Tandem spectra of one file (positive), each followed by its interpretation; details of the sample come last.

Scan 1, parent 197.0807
55.0184   2
73.0287   35 <C3H5O2+>
74.0321   1
110.0362   2
111.0443   2
125.0597   34 <C7H9O2+>
126.0630   3
137.0598   1
137.0961   2
149.0598   3
151.0390   100 <C8H7O3+>
151.0743   4
152.0424   9
179.0703   38 <C10H11O3+>
180.0738   5
182.0573   1
197.0808   16 <precursor>
Interpretation: Composition C10H13O4+; not identified further. Class: Organooxygen compounds. (p = 1.00). It comes off at 104 s.

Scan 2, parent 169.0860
67.0546   4 <C5H7+>
79.0544   12 <C6H7+>
81.0700   12 <C6H9+>
95.0855   52 <C7H11+>
97.0648   7 <C6H9O+>
99.0441   7 <C5H7O2+>
105.0699   12 <C8H9+>
109.0285   11 <C6H5O2+>
109.0648   5 <C7H9O+>
111.0441   4 <C6H7O2+>
123.0804   100 <C8H11O+>
124.0837   10
125.0597   12 <C7H9O2+>
126.0311   6
141.0546   37
141.0909   7 <C8H13O2+>
151.0754   23 <C9H11O2+>
169.0859   20 <precursor>
Interpretation: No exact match. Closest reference: Terrein, CCCC1CC(=O)C(=O)C1=O ([M+H]+ 155.0703), shifted by +14.0157 (+CH2). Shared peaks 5, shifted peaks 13. Formula C9H12O3, [M+H]+. The scaffold is a hypothesis. It comes off at 105 s.

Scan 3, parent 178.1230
56.9652   2
58.0656   19 <C3H8N+>
59.0735   2
73.0287   9
91.0543   11 <C7H7+>
105.0700   2 <C8H9+>
119.0492   44 <C8H7O+>
119.0854   3 <C9H11+>
120.0525   4
121.0646   2 <C8H9O+>
128.9506   3
133.1012   4 <C10H13+>
137.0961   3 <C9H13O+>
145.0334   2
149.0123   6
151.0390   3
151.0755   6
178.1227   100 <precursor>
Interpretation: Composition C11H16NO+; not identified further. (p = 1.00). It comes off at 106 s.
Possible structures for C11H16NO [M]+ (probability): (2-formylphenyl)methyl-trimethylazanium, C[N+](C)(C)Cc1ccccc1C=O: 0.16; trimethyl(phenacyl)azanium, C[N+](C)(C)CC(=O)c1ccccc1: 0.09; (3-formylphenyl)methyl-trimethylazanium, C[N+](C)(C)Cc1cccc(C=O)c1: 0.06; other: 0.69

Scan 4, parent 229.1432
71.0495   12 <C4H7O+>
93.0700   10 <C7H9+>
95.0492   61 <C6H7O+>
95.0856   7 <C7H11+>
99.0441   100 <C5H7O2+>
100.0474   6
107.0856   5 <C8H11+>
109.0649   27 <C7H9O+>
111.0805   6 <C7H11O+>
123.0805   6 <C8H11O+>
133.1012   12 <C10H13+>
135.0804   40 <C9H11O+>
151.1118   15 <C10H15O+>
153.0911   27 <C9H13O2+>
169.1224   31 <C10H17O2+>
175.1117   11 <C12H15O+>
193.1223   10 <C12H17O2+>
211.1329   9 <C12H19O3+>
Interpretation: Likely formula C12H20O4 ([M+H]+, ion C12H21O4+). (p = 0.96). It comes off at 106 s.

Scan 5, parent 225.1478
81.0701   11 <C6H9+>
85.0285   93 <C4H5O2+>
95.0492   9 <C6H7O+>
95.0856   6 <C7H11+>
99.0441   6 <C5H7O2+>
109.1012   11 <C8H13+>
119.0855   6 <C9H11+>
121.1012   11 <C9H13+>
123.0806   8 <C8H11O+>
123.1168   100 <C9H15+>
124.1202   10
125.0598   7 <C7H9O2+>
147.1168   8 <C11H15+>
149.0961   16 <C10H13O+>
166.0859   7
189.1273   7 <C13H17O+>
207.1388   18 <C13H19O2+>
207.1528   6
Interpretation: Composition C13H21O3+; not identified further. (p = 1.00). It comes off at 106 s.

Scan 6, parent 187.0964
67.0546   1
79.0544   8 <C6H7+>
81.0700   15 <C6H9+>
82.0733   1
95.0855   29 <C7H11+>
96.0889   2
97.0648   3
105.0699   10 <C8H9+>
123.0804   100 <C8H11O+>
124.0837   10
125.0597   3
133.0647   2
141.0910   12 <C8H13O2+>
151.0754   39 <C9H11O2+>
152.0788   4
169.0859   18 <C9H13O3+>
170.0895   2
187.0964   9 <precursor>
Interpretation: Composition C9H15O4+; not identified further. (p = 1.00). It comes off at 106 s.

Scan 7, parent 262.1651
81.0701   75 <C6H9+>
95.0855   36 <C7H11+>
99.0441   21 <C5H7O2+>
101.0599   25 <C5H9O2+>
123.0804   100 <C8H11O+>
141.0912   31 <C8H13O2+>
151.0753   42 <C9H11O2+>
167.1069   44 <C10H15O2+>
169.0861   22 <C9H13O3+>
179.1066   23 <C11H15O2+>
181.1221   33 <C11H17O2+>
191.1067   31 <C12H15O2+>
197.1171   38 <C11H17O3+>
209.1171   84 <C12H17O3+>
227.0926   28
227.1278   57 <C12H19O4+>
243.1235   26
245.1389   50 <C12H21O5+>
Interpretation: Composition C12H24NO5+; not identified further. (p = 1.00). It comes off at 107 s.

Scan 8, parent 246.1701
71.0495   8 <C4H7O+>
93.0700   9 <C7H9+>
95.0492   64 <C6H7O+>
95.0856   11 <C7H11+>
99.0441   100 <C5H7O2+>
109.0648   37 <C7H9O+>
124.0870   12
133.1012   16 <C10H13+>
135.0804   31 <C9H11O+>
151.1118   36 <C10H15O+>
153.0911   71 <C9H13O2+>
154.0946   6
169.1224   51 <C10H17O2+>
175.1118   12 <C12H15O+>
193.1222   27 <C12H17O2+>
211.1329   85 <C12H19O3+>
212.1364   13
229.1438   10 <C12H21O4+>
Interpretation: Likely formula C12H20O4 ([M+NH4]+, ion C12H24NO4+). (p = 0.98). It comes off at 107 s.

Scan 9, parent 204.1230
81.0701   13 <C6H9+>
84.0444   7
95.0855   15 <C7H11+>
105.0699   9 <C8H9+>
116.0705   8
123.0804   95 <C8H11O+>
124.0838   8
126.0550   14
138.0546   11
139.0513   8
141.0911   33 <C8H13O2+>
151.0755   94 <C9H11O2+>
152.0788   9
161.0649   18
169.0860   81 <C9H13O3+>
183.0778   47
187.0965   100 <C9H15O4+>
188.0998   12
Interpretation: Likely formula C9H14O4 ([M+NH4]+, ion C9H18NO4+). (p = 0.94). It comes off at 108 s.

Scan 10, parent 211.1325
71.0495   11 <C4H7O+>
93.0699   7 <C7H9+>
95.0492   53 <C6H7O+>
95.0855   4 <C7H11+>
96.0524   4
99.0441   100 <C5H7O2+>
100.0474   6
105.0335   5 <C7H5O+>
109.0648   23 <C7H9O+>
133.1012   7 <C10H13+>
135.0804   15 <C9H11O+>
149.0598   9 <C9H9O2+>
151.1118   12 <C10H15O+>
153.0910   23 <C9H13O2+>
169.1224   29 <C10H17O2+>
170.1257   4
175.1117   3
211.1298   5
Interpretation: Composition C12H19O3+; not identified further. (p = 1.00). It comes off at 108 s.

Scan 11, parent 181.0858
56.9653   9
79.0545   6 <C6H7+>
93.0700   15 <C7H9+>
95.0492   20 <C6H7O+>
99.0441   22 <C5H7O2+>
107.0855   13 <C8H11+>
111.0805   7 <C7H11O+>
117.0698   5 <C9H9+>
121.0648   13 <C8H9O+>
121.1012   15
123.0440   7 <C7H7O2+>
123.0804   19 <C8H11O+>
135.0804   36 <C9H11O+>
136.0757   5
153.0910   8 <C9H13O2+>
163.0754   100 <C10H11O2+>
164.0804   10
181.0858   44 <precursor>
Interpretation: Composition C10H13O3+; not identified further. (p = 1.00). It comes off at 108 s.

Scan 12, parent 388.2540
73.0651   1
87.0442   3
89.0598   100 <C4H9O2+ (*CCOCCO)>
90.0631   4
131.0704   1
133.0859   59 <C6H13O3+ (*CCOCCOCCO)>
134.0893   4
177.1122   17 <C8H17O4+ (*CCOCCOCCOCCO)>
178.1155   1
221.1384   2
283.1746   2
327.2011   2
371.2277   18 <C16H35O9+>
372.2313   4
Interpretation: [M+NH4]+ of C16H34O9: Octaethylene glycol, OCCOCCOCCOCCOCCOCCOCCOCCO. Class: Organooxygen compounds. (p = 0.90). It comes off at 109 s.
Possible structures for C16H34O9 [M+NH4]+ (probability): Octaethylene glycol, OCCOCCOCCOCCOCCOCCOCCOCCO: 0.90; other: 0.10

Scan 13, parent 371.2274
73.0650   1
87.0441   4
89.0598   100 <C4H9O2+ (*CCOCCO)>
90.0630   5
133.0859   50 <C6H13O3+ (*CCOCCOCCO)>
134.0892   3
177.1121   11 <C8H17O4+ (*CCOCCOCCOCCO)>
371.2275   3 <precursor>
Interpretation: [M+H]+ of C16H34O9: Octaethylene glycol, OCCOCCOCCOCCOCCOCCOCCOCCO. Class: Organooxygen compounds. (p = 0.92). It comes off at 109 s.
Possible structures for C16H34O9 [M+H]+ (probability): Octaethylene glycol, OCCOCCOCCOCCOCCOCCOCCOCCO: 0.92; other: 0.08

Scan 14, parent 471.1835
69.0338   5 <C4H5O+>
83.0493   3 <C5H7O+>
87.0441   11 <C4H7O2+>
89.0598   32 <C4H9O2+>
99.0441   14 <C5H7O2+>
111.0441   9 <C6H7O2+>
113.0211   4 <C3H6NaO3+>
133.0859   15 <C6H13O3+>
140.0683   5
155.0703   10 <C8H11O3+>
185.0417   4 <C6H10NaO5+>
234.0863   25 <C11H15NaO4+•>
235.0914   4
259.0785   5 <C9H16NaO7+>
261.1330   4
293.1020   4
455.2491   11
471.1834   100 <precursor>
Interpretation: Likely formula C20H32O11 ([M+Na]+, ion C20H32NaO11+). (p = 0.95). It comes off at 112 s.
Possible structures for C20H32O11 [M+Na]+ (probability): COc1cc(OC(CO)COC2OC(CO)C(O)C(O)C2O)c(OC)cc1CCCO: 0.12; COc1cc(CCCO)cc(OC)c1OC(CO)COC1OC(CO)C(O)C(O)C1O (in silico): 0.11; other: 0.77

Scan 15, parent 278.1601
81.0700   19 <C6H9+>
95.0856   18 <C7H11+>
97.0647   13 <C6H9O+>
99.0440   21 <C5H7O2+>
107.0855   12 <C8H11+>
123.0805   75 <C8H11O+>
124.0850   11
139.0753   15 <C8H11O2+>
141.0908   23 <C8H13O2+>
149.0234   24 <C8H5O3+>
149.0961   11 <C10H13O+>
151.0755   35 <C9H11O2+>
169.0859   17 <C9H13O3+>
187.0966   26 <C9H15O4+>
207.1379   11
225.1497   13
243.1225   100 <C12H19O5+>
244.1264   13
Interpretation: Likely formula C12H20O6 ([M+NH4]+, ion C12H24NO6+). (p = 0.94). It comes off at 114 s.

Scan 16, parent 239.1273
59.0497   28 <C3H7O+>
73.0287   11 <C3H5O2+>
89.0598   100 <C4H9O2+>
95.0492   12 <C6H7O+>
99.0441   17 <C5H7O2+>
105.0336   46 <C7H5O+>
109.0648   21 <C7H9O+>
111.0805   27 <C7H11O+>
126.0549   25
133.0860   42 <C6H13O3+>
136.0756   13
143.1068   21 <C8H15O2+>
161.0959   11 <C11H13O+>
163.0754   47 <C10H11O2+>
175.1116   11 <C12H15O+>
203.1060   12 <C13H15O2+>
221.1155   14
239.1253   45 <precursor>
Interpretation: Likely formula C13H18O4 ([M+H]+, ion C13H19O4+). (p = 0.78). It comes off at 114 s.

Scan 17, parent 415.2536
73.0651   2
87.0442   6 <C4H7O2+>
89.0598   100 <C4H9O2+>
90.0630   4
131.0702   1 <C6H11O3+>
133.0859   53 <C6H13O3+>
134.0892   3
177.1122   11 <C8H17O4+>
221.1384   1 <C10H21O5+>
415.2538   1 <precursor>
Interpretation: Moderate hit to Nonaethylene glycol, C(COCCOCCOCCOCCOCCO)OCCOCCOCCO; C18H38O10 as [M+H]+. The formula is firmer than the structure. Class: Organic oxygen compounds / Organooxygen compounds. It comes off at 114 s.

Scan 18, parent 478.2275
69.0338   33 <C4H5O+>
85.0285   29 <C4H5O2+>
87.0441   46 <C4H7O2+>
89.0598   51
90.0630   13
97.0284   56 <C5H5O2+>
107.0491   68 <C7H7O+>
115.0390   100 <C5H7O3+>
133.0495   75 <C5H9O4+>
133.0858   23
145.0495   13 <C6H9O4+>
149.0598   34 <C9H9O2+>
149.0961   36 <C10H13O+>
150.0761   16 <C5H12NO4+>
173.0961   15 <C12H13O+>
191.1066   13 <C12H15O2+>
203.0702   13 <C12H11O3+>
245.1172   11 <C15H17O3+>
Interpretation: [M+NH4]+ of C21H32O11; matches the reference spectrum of CC(CCc1ccc(O)cc1)OC1OC(COC2OCC(O)(CO)C2O)C(O)C(O)C1O. No standard was run, so an isomer is possible. Compound class: Lipids and lipid-like molecules / Fatty Acyls. It comes off at 116 s.

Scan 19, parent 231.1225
55.0547   17 <C4H7+>
57.0340   11
69.0702   14 <C5H9+>
83.0857   100 <C6H11+>
84.0889   6
93.0699   7 <C7H9+>
95.0855   6 <C7H11+>
111.0804   50 <C7H11O+>
121.1012   13
129.0909   11 <C7H13O2+>
139.0753   10 <C8H11O2+>
149.0962   7 <C10H13O+>
157.0860   33 <C8H13O3+>
167.1067   10 <C10H15O2+>
175.0965   66 <C8H15O4+>
176.0999   6
213.1121   39 <C11H17O4+>
231.1227   42 <precursor>
Interpretation: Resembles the [M+H]+ spectrum of Suberyl glycine (O=C(O)CCCCCCC(=O)NCC(=O)O, m/z 232.1179); the precursor differs by +CH -N. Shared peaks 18, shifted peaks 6. So [M+H]+ of C11H18O5. The scaffold is a hypothesis. It comes off at 119 s.

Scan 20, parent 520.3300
71.0494   3
73.0286   3
87.0441   9 <C4H7O2+>
89.0598   100 <C4H9O2+ (*CCOCCO)>
90.0631   4
115.0754   14
131.0703   3 <C6H11O3+>
133.0859   62 <C6H13O3+ (*CCOCCOCCO)>
134.0892   4
159.1019   2
175.0969   2 <C8H15O4+>
177.1122   16 <C8H17O4+ (*CCOCCOCCOCCO)>
197.0806   2
221.1389   3 <C10H21O5+ (*CCOCCOCCOCCOCCO)>
283.1748   2
447.3462   2
459.2797   8
460.2833   2
Interpretation: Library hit: undecaethylene glycol; C22H46O12; [M+NH4]+; OCCOCCOCCOCCOCCOCCOCCOCCOCCOCCOCCO. Compound class: Organooxygen compounds. It comes off at 119 s.

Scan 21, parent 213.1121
55.0547   10 <C4H7+>
83.0857   44 <C6H11+>
93.0699   19 <C7H9+>
95.0856   20 <C7H11+>
99.0441   10 <C5H7O2+>
107.0856   11 <C8H11+>
111.0805   26 <C7H11O+>
119.0856   11 <C9H11+>
135.1168   15 <C10H15+>
137.0960   16 <C9H13O+>
149.0961   9 <C10H13O+>
155.1067   15 <C9H15O2+>
157.0860   17 <C8H13O3+>
159.1168   11
167.0704   18 <C9H11O3+>
175.0966   24 <C8H15O4+>
177.1274   12
213.1123   100 <precursor>
Interpretation: Composition C11H17O4+; not identified further. (p = 0.99). It comes off at 120 s.

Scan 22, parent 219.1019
119.0856   5 <C9H11+>
129.0699   10 <C10H9+>
131.0855   20 <C10H11+>
137.0961   7 <C9H13O+>
141.0698   12 <C11H9+>
157.0650   13 <C11H9O+>
158.0727   5
159.0806   25 <C11H11O+>
169.0648   9 <C12H9O+>
174.0676   32 <C11H10O2+•>
175.0748   10 <C11H11O2+>
186.0676   8
189.0910   84 <C12H13O2+>
190.0945   12
191.1066   7 <C12H15O2+>
201.0911   32 <C13H13O2+>
202.0947   5
219.1017   100 <precursor>
Interpretation: Composition C13H15O3+; not identified further. (p = 1.00). It comes off at 121 s.

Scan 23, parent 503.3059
73.0650   2
87.0442   8 <C4H7O2+>
89.0598   100 <C4H9O2+ (*CCOCCO)>
90.0631   4
131.0703   3 <C6H11O3+>
133.0859   53 <C6H13O3+ (*CCOCCOCCO)>
134.0893   3
175.0967   1 <C8H15O4+>
177.1122   11 <C8H17O4+ (*CCOCCOCCOCCO)>
221.1386   1 <C10H21O5+ (*CCOCCOCCOCCOCCO)>
Interpretation: undecaethylene glycol, C22H46O12, [M+H]+, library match (level 2). SMILES OCCOCCOCCOCCOCCOCCOCCOCCOCCOCCOCCO. Belongs to Organooxygen compounds. It comes off at 122 s.

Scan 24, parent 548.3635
73.0651   2
87.0441   9 <C4H7O2+>
89.0598   100 <C4H9O2+>
90.0631   4
107.0702   1
117.0910   1
131.0703   4
133.0859   72 <C6H13O3+>
134.0892   4
175.0966   2
177.1122   22 <C8H17O4+>
178.1153   2
221.1386   4
265.1632   1
283.1740   2
503.3060   8 <C22H47O12+>
504.3116   2
548.3633   4 <precursor>
Interpretation: Likely formula C24H50O12 ([M+NH4]+, ion C24H54NO12+). Class: Organooxygen compounds. (p = 0.95). It comes off at 122 s.
Possible structures for C24H50O12 [M+NH4]+ (probability): CCOCCOCCOCCOCCOCCOCCOCCOCCOCCOCCOCCO (in silico): 0.13; other: 0.87

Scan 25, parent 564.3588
73.0651   2 <C4H9O+>
87.0442   10 <C4H7O2+>
89.0598   100 <C4H9O2+ (*CCOCCO)>
90.0631   4
117.0909   1 <C6H13O2+>
131.0703   3 <C6H11O3+>
133.0859   55 <C6H13O3+ (*CCOCCOCCO)>
134.0893   3
175.0963   2 <C8H15O4+>
177.1122   15 <C8H17O4+ (*CCOCCOCCOCCO)>
178.1157   1
221.1384   2 <C10H21O5+ (*CCOCCOCCOCCOCCO)>
547.3321   3 <C24H51O13+>
Interpretation: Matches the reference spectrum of dodecaethylene glycol. Formula C24H50O13, ion [M+NH4]+, structure O(CCOCCO)CCOCCOCCOCCOCCOCCOCCOCCOCCOCCO. Compound class: Organooxygen compounds. It comes off at 124 s.

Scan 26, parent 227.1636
71.0495   44 <C4H7O+>
93.0700   25 <C7H9+>
95.0856   18 <C7H11+>
99.0441   38 <C5H7O2+>
99.0805   29 <C6H11O+>
107.0856   22 <C8H11+>
109.1012   27 <C8H13+>
121.0285   24
121.1012   27 <C9H13+>
123.0804   100 <C8H11O+>
133.1012   44 <C10H13+>
149.1326   21 <C11H17+>
151.1118   63 <C10H15O+>
173.1326   27 <C13H17+>
181.0496   18
182.1176   28
191.1430   30 <C13H19O+>
209.1536   66 <C13H21O2+>
Interpretation: Likely formula C13H22O3 ([M+H]+, ion C13H23O3+). (p = 0.96). It comes off at 124 s.

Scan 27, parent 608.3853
73.0650   2 <C4H9O+>
87.0441   13 <C4H7O2+>
89.0597   100 <C4H9O2+>
90.0629   4
107.0702   1
117.0909   1 <C6H13O2+>
131.0702   3
133.0858   51 <C6H13O3+>
134.0891   3
175.0963   2
177.1120   12 <C8H17O4+>
178.1154   1
221.1383   2 <C10H21O5+>
447.3464   2
Interpretation: C26H54O14, [M+NH4]+: HO-PEG13-OH or an isomer (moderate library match). OCCOCCOCCOCCOCCOCCOCCOCCOCCOCCOCCOCCOCCO. It comes off at 126 s.

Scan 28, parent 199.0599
93.0700   2
95.0492   22 <C6H7O+>
96.0525   2
107.0856   2
123.0440   19 <C7H7O2+>
125.0233   2 <C6H5O3+>
128.9508   3
135.0805   3
140.0468   100 <C7H8O3+•>
141.0501   9
153.0911   2
155.0703   26 <C8H11O3+>
156.0737   3
163.0754   3
167.0341   2 <C8H7O4+>
180.1382   2
181.0495   6 <C9H9O4+>
199.0600   3 <precursor>
Interpretation: C9H10O5, seen as [M+H]+. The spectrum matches Syringic acid, COc1cc(C(=O)O)cc(OC)c1O (MSI level 2). Belongs to Benzenoids > Benzene and substituted derivatives. It comes off at 128 s.

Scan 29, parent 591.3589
73.0651   2
87.0442   12 <C4H7O2+>
89.0598   100 <C4H9O2+ (*CCOCCO)>
90.0631   4
103.0391   1
117.0910   2 <C6H13O2+>
131.0703   3 <C6H11O3+>
133.0859   53 <C6H13O3+ (*CCOCCOCCO)>
134.0892   3
175.0966   2 <C8H15O4+>
177.1121   11 <C8H17O4+ (*CCOCCOCCOCCO)>
178.1156   1
221.1383   1 <C10H21O5+ (*CCOCCOCCOCCOCCO)>
447.3475   1
Interpretation: Level 2: HO-PEG13-OH | C26H54O14 | [M+H]+ | OCCOCCOCCOCCOCCOCCOCCOCCOCCOCCOCCOCCOCCO. It comes off at 128 s.

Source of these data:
Source: Homo sapiens
Acquired on: Q Exactive
Study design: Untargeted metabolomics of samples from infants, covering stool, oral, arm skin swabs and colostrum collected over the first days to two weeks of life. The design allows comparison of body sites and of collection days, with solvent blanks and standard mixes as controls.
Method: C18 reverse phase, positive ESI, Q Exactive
Material: feces
Extract: ethanol-water (9:1)
